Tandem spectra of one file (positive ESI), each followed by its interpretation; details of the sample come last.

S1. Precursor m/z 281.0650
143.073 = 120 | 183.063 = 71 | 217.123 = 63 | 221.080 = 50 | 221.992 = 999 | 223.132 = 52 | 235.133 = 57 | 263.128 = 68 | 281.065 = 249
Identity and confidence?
The ion is C13H18BrN2+. Retention 331 s.
Candidates for C13H18BrN2 [M]+, with the chance of each: 2-(5-bromo-1H-indol-3-yl)ethyl-trimethylazanium, C[N+](C)(C)CCc1c[nH]c2ccc(Br)cc12 7%; C[N+](C)(C)CCc1c[nH]c2cc(Br)ccc12 (in silico) 6%; other 87%

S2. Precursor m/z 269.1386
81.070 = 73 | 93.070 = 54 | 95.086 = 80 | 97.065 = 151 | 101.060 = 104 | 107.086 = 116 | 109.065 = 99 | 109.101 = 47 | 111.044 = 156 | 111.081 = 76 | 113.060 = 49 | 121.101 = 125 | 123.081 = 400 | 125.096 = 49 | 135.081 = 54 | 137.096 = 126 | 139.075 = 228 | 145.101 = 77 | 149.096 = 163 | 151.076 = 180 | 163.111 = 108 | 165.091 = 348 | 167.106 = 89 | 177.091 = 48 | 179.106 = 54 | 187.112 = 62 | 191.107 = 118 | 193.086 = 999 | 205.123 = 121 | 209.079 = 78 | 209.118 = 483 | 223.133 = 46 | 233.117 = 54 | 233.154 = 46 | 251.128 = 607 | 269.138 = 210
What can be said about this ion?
The ion is C14H21O5+. Retention 332 s.

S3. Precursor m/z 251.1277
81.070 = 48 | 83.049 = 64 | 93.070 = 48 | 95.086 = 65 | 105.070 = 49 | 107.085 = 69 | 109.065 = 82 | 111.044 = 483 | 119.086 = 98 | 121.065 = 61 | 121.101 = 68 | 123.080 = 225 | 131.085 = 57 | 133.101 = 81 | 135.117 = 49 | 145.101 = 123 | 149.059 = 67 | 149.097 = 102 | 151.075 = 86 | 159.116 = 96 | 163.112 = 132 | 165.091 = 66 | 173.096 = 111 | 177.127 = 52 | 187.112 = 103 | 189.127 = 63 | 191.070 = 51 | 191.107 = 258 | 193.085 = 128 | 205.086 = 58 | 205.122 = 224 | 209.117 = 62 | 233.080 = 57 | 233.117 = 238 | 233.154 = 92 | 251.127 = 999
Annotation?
Peaks explained: 233.117 C14H17O3+, 205.122 C13H17O2+, 191.107 C12H15O2+, 163.112 C11H15O+, 123.080 C8H11O+, 111.044 C6H7O2+. The ion is C14H19O4+. Retention 335 s.

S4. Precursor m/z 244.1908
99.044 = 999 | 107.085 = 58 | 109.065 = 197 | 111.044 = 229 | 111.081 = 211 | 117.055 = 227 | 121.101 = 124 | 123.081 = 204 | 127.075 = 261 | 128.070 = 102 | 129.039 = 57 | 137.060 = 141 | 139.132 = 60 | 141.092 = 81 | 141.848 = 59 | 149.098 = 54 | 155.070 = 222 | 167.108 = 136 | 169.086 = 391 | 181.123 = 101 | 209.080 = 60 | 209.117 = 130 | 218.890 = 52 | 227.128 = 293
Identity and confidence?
Fragment formulas: 127.075 C7H11O2+, 99.044 C5H7O2+. The ion is C13H26NO3+. Retention 338 s.

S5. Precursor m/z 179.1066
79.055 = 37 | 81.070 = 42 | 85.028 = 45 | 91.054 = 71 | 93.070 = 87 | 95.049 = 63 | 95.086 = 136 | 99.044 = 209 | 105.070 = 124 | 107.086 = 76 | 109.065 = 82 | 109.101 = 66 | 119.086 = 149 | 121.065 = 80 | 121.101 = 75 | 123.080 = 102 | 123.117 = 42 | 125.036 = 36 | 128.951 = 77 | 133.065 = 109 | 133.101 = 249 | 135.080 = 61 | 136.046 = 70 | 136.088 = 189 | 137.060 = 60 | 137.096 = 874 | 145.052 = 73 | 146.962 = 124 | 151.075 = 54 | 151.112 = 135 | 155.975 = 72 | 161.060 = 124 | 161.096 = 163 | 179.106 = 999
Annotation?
Fragments: 161.096 C11H13O+, 137.096 C9H13O+, 133.101 C10H13+, 119.086 C9H11+, 99.044 C5H7O2+, 95.086 C7H11+. The ion is C11H15O2+. Class: Organooxygen compounds. Retention 341 s.

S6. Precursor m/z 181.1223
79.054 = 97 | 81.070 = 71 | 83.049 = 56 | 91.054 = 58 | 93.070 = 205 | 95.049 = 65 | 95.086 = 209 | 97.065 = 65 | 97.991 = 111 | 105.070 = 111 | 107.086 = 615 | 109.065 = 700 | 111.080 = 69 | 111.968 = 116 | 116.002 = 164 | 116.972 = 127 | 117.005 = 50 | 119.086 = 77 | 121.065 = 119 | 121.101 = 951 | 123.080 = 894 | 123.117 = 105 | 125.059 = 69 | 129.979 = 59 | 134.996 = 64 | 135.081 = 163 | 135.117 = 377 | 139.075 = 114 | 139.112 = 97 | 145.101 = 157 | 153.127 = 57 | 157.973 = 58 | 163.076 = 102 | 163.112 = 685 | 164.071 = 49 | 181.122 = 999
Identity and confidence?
Peaks explained: 123.080 C8H11O+, 121.101 C9H13+, 109.065 C7H9O+. The ion is C11H17O2+. Possibly formed in the source. Retention 344 s.

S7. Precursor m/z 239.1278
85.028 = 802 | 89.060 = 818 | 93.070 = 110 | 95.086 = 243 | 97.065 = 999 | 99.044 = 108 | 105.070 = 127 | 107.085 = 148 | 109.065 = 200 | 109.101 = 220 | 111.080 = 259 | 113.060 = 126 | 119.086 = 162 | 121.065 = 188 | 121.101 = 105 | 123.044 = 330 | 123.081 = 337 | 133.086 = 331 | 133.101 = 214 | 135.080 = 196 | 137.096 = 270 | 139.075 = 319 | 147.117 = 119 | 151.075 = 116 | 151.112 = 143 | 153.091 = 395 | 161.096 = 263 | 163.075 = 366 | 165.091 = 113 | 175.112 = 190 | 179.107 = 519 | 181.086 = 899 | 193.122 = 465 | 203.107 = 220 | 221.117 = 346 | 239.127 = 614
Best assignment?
Fragments: 181.086 C10H13O3+, 97.065 C6H9O+, 89.060 C4H9O2+. The ion is C13H19O4+. Retention 344 s.

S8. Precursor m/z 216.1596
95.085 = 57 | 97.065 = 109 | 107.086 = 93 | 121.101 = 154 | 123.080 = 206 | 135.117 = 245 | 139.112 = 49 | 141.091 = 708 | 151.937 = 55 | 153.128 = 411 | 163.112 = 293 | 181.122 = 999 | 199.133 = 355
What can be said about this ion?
Peaks explained: 199.133 C11H19O3+, 181.122 C11H17O2+, 153.128 C10H17O+, 141.091 C8H13O2+. C11H22NO3+; most likely C11H18O3 as [M+NH4]+. No structure assigned. Retention 347 s.
Candidates for C11H18O3 [M+NH4]+, with the chance of each: 5-(6-oxoheptyl)oxolan-2-one, CC(=O)CCCCCC1CCC(=O)O1 30%; undecane-2,5,10-trione, CC(=O)CCCCC(=O)CCC(C)=O 12%; CC(=O)CCCCC1OC(=O)CC1C (in silico) 4%; other 54%

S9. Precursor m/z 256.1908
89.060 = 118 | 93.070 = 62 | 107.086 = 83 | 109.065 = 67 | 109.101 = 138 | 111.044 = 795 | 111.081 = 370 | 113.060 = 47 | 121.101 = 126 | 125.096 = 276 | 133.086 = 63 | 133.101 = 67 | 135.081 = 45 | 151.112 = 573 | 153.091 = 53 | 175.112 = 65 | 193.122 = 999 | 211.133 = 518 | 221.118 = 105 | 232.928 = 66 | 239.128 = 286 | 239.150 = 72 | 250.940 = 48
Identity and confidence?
Fragment formulas: 193.122 C12H17O2+, 151.112 C10H15O+, 111.044 C6H7O2+. C14H26NO3+; most likely C14H22O3 as [M+NH4]+. No structure assigned. Retention 355 s.

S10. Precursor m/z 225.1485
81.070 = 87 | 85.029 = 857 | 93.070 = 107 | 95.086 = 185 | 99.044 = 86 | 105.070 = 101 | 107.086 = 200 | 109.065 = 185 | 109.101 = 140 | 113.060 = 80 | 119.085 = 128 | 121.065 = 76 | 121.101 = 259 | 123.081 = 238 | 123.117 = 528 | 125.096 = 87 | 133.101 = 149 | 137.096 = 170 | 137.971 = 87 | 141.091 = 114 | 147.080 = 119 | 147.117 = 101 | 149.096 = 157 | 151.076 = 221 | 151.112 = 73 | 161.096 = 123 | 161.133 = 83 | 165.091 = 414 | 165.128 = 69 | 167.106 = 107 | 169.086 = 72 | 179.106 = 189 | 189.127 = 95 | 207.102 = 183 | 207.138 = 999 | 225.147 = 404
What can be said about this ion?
Fragments: 207.138 C13H19O2+, 165.091 C10H13O2+, 123.117 C9H15+, 123.081 C8H11O+, 121.101 C9H13+, 85.029 C4H5O2+. The ion is C13H21O3+. Retention 357 s.

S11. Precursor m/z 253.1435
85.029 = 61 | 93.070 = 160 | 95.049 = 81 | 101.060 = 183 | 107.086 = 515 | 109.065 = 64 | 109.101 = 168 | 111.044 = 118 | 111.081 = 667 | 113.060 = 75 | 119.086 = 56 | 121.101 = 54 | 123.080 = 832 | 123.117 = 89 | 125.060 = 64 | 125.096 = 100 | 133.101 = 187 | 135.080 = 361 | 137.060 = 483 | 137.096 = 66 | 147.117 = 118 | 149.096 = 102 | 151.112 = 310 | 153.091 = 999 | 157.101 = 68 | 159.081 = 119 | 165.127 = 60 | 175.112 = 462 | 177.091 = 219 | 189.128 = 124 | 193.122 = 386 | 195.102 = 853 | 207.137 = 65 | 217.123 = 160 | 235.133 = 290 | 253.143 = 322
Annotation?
Fragments: 195.102 C11H15O3+, 153.091 C9H13O2+, 123.080 C8H11O+. The ion is C14H21O4+. Retention 357 s.

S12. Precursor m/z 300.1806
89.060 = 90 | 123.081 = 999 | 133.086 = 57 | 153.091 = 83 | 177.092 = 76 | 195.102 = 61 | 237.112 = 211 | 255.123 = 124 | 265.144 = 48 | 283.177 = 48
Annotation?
Main product ions: 237.112 C13H17O4+, 123.081 C8H11O+. C15H26NO5+; most likely C15H22O5 as [M+NH4]+. No structure assigned. Retention 359 s.

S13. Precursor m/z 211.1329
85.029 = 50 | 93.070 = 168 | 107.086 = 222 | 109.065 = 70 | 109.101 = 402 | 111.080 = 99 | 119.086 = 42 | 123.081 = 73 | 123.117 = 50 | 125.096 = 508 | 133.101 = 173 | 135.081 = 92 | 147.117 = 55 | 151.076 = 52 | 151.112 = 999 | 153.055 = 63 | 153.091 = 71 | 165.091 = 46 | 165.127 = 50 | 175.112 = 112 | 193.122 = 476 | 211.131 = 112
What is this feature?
Fragment formulas: 193.122 C12H17O2+, 151.112 C10H15O+, 125.096 C8H13O+, 109.101 C8H13+. C12H19O3+; most likely C12H18O3 as [M+H]+. No structure assigned. Retention 360 s.

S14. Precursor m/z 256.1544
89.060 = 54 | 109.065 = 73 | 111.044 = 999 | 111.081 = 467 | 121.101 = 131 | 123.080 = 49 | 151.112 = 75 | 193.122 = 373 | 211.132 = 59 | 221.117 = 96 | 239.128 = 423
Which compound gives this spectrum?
Fragment formulas: 239.128 C13H19O4+, 221.117 C13H17O3+, 193.122 C12H17O2+, 121.101 C9H13+, 111.081 C7H11O+, 111.044 C6H7O2+. C13H22NO4+; most likely C13H18O4 as [M+NH4]+. No structure assigned. Retention 360 s.

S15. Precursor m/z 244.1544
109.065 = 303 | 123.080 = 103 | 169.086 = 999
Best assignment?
Fragments: 169.086 C9H13O3+, 123.080 C8H11O+, 109.065 C7H9O+. The ion is C12H22NO4+. Retention 362 s.

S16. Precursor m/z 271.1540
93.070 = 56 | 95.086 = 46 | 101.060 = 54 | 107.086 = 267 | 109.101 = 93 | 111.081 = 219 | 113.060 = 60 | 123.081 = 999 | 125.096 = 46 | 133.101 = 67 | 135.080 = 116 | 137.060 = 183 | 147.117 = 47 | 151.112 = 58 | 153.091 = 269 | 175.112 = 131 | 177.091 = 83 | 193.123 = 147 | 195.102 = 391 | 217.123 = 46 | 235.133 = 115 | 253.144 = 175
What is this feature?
Fragments: 195.102 C11H15O3+, 153.091 C9H13O2+, 137.060 C8H9O2+, 123.081 C8H11O+, 111.081 C7H11O+, 107.086 C8H11+. The ion is C14H23O5+. Retention 362 s.

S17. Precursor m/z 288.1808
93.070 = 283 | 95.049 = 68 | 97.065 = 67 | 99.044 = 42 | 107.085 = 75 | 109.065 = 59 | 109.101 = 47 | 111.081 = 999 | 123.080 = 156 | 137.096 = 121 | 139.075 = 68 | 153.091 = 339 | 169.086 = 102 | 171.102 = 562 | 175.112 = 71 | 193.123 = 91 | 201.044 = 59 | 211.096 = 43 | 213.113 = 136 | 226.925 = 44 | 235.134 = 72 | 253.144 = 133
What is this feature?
Peaks explained: 171.102 C9H15O3+, 153.091 C9H13O2+, 111.081 C7H11O+, 93.070 C7H9+. C14H26NO5+; most likely C14H22O5 as [M+NH4]+. No structure assigned. Retention 363 s.

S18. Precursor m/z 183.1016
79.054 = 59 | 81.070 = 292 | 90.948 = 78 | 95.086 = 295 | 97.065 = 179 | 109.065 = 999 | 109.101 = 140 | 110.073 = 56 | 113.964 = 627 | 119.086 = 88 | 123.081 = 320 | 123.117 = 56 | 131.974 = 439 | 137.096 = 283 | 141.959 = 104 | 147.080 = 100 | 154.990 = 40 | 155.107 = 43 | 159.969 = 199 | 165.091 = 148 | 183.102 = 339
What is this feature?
Main product ions: 123.081 C8H11O+, 109.065 C7H9O+. The ion is C10H15O3+. Retention 364 s.

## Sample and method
Source given for the study: environmental samples
MS platform: Q Exactive
Material: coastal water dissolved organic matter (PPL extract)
Dataset: IB Spray-Bio-DOM 2019 - Non-targted Metabolomics from Seaspray-Aerosol and River and Ocean DOM
MassIVE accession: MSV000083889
